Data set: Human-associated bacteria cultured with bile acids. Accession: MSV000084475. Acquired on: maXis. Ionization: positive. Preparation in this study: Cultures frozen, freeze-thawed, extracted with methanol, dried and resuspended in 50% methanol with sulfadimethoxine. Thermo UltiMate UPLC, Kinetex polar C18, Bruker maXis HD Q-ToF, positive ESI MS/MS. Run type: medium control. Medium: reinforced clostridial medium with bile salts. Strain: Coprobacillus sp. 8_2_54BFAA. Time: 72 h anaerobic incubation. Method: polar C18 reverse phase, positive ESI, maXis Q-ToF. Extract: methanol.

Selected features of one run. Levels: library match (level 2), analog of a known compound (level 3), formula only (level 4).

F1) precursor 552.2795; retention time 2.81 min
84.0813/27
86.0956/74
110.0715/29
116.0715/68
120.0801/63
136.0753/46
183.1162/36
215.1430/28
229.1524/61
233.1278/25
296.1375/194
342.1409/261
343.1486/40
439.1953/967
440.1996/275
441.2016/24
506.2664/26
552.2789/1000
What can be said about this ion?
Ion C27H39N5NaO6+, likely [M+Na]+ of C27H39N5O6; structure open. Class: Polypeptides.
Peak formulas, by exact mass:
  552.2789 C27H39N5NaO6+ precursor
  296.1375 C17H18N3O2+
  136.0753 C8H10NO+
  120.0801 C8H10N+
  86.0956 C5H12N+
Chance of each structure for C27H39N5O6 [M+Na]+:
  CCC(C)C(NC(=O)C1CCCN1C(=O)C(Cc1ccccc1)NC(=O)C1CCCN1C(=O)CN)C(=O)O 48%
  CC(C)CC(NC(=O)C1CCCN1C(=O)C(Cc1ccccc1)NC(=O)C1CCCN1C(=O)CN)C(=O)O 11%
  something else 41%

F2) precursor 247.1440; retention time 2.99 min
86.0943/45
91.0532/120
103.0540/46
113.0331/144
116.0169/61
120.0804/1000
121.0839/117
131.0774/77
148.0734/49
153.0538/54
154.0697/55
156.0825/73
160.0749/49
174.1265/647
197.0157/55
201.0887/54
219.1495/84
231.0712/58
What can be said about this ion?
Composition C14H19N2O2+; not identified further. Class: Carboxylic acids and derivatives.
Peak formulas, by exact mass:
  174.1265 C12H16N+
  160.0749 C10H10NO+
  120.0804 C8H10N+
  113.0331 C4H5N2O2+
  103.0540 C8H7+
  91.0532 C7H7+

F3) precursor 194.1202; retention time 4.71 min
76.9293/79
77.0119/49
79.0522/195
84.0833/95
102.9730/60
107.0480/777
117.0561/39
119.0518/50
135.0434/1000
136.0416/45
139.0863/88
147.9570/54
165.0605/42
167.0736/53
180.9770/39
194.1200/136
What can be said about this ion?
No annotation.

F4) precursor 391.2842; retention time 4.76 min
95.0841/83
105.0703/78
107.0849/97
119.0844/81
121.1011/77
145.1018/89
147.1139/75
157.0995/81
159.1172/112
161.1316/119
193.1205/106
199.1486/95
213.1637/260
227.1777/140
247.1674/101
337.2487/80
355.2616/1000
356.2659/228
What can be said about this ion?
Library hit: cholic acid; C24H40O5; [M+H-H2O]+; CC(CCC(=O)O)C1CCC2C3C(O)CC4CC(O)CCC4(C)C3CC(O)C12C. Ambiguous: CC(CCC(=O)O)C1CCC2(O)C3C(O)CC4CC(O)CCC4(C)C3CCC12C fits too. (Lipids and lipid-like molecules / Steroids and steroid derivatives).
Peak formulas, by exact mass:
  355.2616 C24H35O2+
  247.1674 C16H23O2+
  227.1777 C17H23+
  213.1637 C16H21+
  193.1205 C12H17O2+
  161.1316 C12H17+
  157.0995 C12H13+
  121.1011 C9H13+
  119.0844 C9H11+
  107.0849 C8H11+
  105.0703 C8H9+

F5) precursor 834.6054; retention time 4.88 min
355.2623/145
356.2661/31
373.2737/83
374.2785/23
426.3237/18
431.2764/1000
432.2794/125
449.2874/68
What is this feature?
Tentative composition C48H84NO10+.
Peak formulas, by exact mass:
  449.2874 C26H41O6+
  431.2764 C26H39O5+
  373.2737 C24H37O3+
  355.2623 C24H35O2+

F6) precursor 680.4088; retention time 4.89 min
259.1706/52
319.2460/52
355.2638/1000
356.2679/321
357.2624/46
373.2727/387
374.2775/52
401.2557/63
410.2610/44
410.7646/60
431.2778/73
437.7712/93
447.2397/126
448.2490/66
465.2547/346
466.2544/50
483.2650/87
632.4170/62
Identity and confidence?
No annotation.

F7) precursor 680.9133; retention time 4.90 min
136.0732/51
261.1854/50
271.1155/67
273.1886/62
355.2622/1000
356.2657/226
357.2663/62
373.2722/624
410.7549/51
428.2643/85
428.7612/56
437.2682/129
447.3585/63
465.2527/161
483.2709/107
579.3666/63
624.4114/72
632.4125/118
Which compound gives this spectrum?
No confident match or formula.

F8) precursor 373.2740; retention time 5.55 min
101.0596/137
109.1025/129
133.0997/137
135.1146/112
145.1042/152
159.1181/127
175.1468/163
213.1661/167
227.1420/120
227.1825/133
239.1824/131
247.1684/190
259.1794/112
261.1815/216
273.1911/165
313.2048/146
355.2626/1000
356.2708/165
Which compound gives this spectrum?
Composition C24H37O3+; not identified further. Class: Steroids and steroid derivatives.
Peak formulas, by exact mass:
  356.2708 C24H36O2+•
  355.2626 C24H35O2+
  247.1684 C16H23O2+
  227.1420 C16H19O+
  175.1468 C13H19+
  133.0997 C10H13+
  101.0596 C5H9O2+
